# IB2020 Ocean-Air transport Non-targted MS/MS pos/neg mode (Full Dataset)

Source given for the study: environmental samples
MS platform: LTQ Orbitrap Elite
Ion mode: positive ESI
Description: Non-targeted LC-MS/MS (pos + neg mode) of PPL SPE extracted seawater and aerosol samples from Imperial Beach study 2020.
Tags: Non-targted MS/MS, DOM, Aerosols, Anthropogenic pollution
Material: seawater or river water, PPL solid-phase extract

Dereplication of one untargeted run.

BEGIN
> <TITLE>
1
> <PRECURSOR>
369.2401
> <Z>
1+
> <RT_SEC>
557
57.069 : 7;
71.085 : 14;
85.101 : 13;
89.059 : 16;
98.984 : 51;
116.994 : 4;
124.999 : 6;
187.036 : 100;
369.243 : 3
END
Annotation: C17H38O6P+; most likely C17H37O6P as [M+H]+. No structure assigned. Class: Organic phosphoric acids and derivatives. Estimated probability 0.93.
Candidates for C17H37O6P [M+H]+, with the chance of each: 2-(2-tridecoxyethoxy)ethyl dihydrogen phosphate, CCCCCCCCCCCCCOCCOCCOP(=O)(O)O (0.23); 2-[2-(11-methyldodecoxy)ethoxy]ethyl dihydrogen phosphate, CC(C)CCCCCCCCCCOCCOCCOP(=O)(O)O (0.13); other (0.64)

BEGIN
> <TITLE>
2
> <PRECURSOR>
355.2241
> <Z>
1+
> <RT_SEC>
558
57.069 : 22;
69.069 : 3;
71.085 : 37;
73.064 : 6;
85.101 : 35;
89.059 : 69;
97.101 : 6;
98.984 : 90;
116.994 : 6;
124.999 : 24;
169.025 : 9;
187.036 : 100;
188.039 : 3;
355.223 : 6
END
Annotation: C16H36O6P+; most likely C16H35O6P as [M+H]+. No structure assigned. Class: Organic phosphoric acids and derivatives. Estimated probability 0.99.
Candidates for C16H35O6P [M+H]+, with the chance of each: 2-(2-dodecoxyethoxy)ethyl dihydrogen phosphate, CCCCCCCCCCCCOCCOCCOP(=O)(O)O (0.46); other (0.54)

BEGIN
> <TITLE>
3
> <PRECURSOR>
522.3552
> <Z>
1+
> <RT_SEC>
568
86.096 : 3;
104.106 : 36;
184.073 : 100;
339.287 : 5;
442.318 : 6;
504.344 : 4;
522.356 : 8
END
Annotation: Lipid: LPC 18:1 (C26H52NO7P, [M+H]+).

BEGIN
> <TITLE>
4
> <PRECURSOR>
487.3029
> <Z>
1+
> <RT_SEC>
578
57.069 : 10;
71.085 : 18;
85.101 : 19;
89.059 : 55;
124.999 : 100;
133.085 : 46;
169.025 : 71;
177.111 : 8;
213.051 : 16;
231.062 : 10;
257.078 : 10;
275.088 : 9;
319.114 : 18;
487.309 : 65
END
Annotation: Level 3: related to the [M+H]+ ion of Laureth-5, CCCCCCCCCCCCOCCOCCOCCOCCOCCO, with +HO3P (+79.9663 Da). Formula C22H47O9P, [M+H]+. The link is tentative.

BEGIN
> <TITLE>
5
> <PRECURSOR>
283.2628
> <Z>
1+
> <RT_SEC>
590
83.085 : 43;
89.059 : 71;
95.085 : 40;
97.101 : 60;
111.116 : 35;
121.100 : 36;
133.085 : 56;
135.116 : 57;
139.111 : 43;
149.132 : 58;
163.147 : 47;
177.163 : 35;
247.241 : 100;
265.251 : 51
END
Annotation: Ion formula C18H35O2+; adduct and structure open. Estimated probability 1.00.

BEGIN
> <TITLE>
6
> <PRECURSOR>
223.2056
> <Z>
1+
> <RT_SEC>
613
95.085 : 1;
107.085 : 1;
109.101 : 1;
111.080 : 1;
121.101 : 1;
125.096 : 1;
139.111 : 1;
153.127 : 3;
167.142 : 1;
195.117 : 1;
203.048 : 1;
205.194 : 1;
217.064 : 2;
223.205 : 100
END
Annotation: C15H27O+; most likely C15H26O as [M+H]+. No structure assigned. Estimated probability 0.98.

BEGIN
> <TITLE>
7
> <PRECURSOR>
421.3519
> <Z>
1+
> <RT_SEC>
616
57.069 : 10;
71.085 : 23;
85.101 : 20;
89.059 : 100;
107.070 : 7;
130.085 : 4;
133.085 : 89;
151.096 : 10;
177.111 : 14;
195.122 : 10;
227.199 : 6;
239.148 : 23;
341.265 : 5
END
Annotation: C23H49O6+; most likely C23H48O6 as [M+H]+. No structure assigned. Class: Organooxygen compounds. Estimated probability 0.99.
Candidates for C23H48O6 [M+H]+, with the chance of each: 2-[2-[2-[2-(2-tridecoxyethoxy)ethoxy]ethoxy]ethoxy]ethanol, CCCCCCCCCCCCCOCCOCCOCCOCCOCCO (0.30); other (0.70)

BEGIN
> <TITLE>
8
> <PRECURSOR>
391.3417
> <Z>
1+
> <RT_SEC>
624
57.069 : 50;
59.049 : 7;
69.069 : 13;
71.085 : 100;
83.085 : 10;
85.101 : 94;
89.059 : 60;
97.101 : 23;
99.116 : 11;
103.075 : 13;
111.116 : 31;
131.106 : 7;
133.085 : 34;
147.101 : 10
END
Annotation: C22H47O5+; most likely C22H46O5 as [M+H]+. No structure assigned. Class: Organooxygen compounds. Estimated probability 0.97.
Candidates for C22H46O5 [M+H]+, with the chance of each: 2-[2-[2-(2-tetradecoxyethoxy)ethoxy]ethoxy]ethanol, CCCCCCCCCCCCCCOCCOCCOCCOCCO (0.16); CCCCCCCCCCCCCOCC(C)OCCOCCOCCO (in silico) (0.03); other (0.81)
